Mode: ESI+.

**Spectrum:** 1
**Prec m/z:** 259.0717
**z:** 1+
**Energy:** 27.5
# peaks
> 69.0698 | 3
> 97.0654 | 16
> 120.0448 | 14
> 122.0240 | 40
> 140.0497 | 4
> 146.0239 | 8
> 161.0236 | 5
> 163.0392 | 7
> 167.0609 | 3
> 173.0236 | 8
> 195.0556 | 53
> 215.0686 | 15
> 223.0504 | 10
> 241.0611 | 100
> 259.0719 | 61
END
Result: Ion C13H11N2O4+, likely [M+H]+ of C13H10N2O4; structure open. Likely class: Benzene and substituted derivatives. (p = 1.00).
Structure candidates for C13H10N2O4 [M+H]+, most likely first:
  2-[(2-oxo-1H-pyridine-4-carbonyl)amino]benzoic acid, O=C(Nc1ccccc1C(=O)O)c1cc[nH]c(=O)c1: 33%
  2-[(6-oxo-1H-pyridine-3-carbonyl)amino]benzoic acid, O=C(Nc1ccccc1C(=O)O)c1ccc(=O)[nH]c1: 21%
  2-[(2-oxo-1H-pyridine-3-carbonyl)amino]benzoic acid, O=C(O)c1ccccc1NC(=O)c1ccc[nH]c1=O: 11%
  something else: 35%

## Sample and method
Source given for the study: Juncus setchuensis
MS platform: Q Exactive
Data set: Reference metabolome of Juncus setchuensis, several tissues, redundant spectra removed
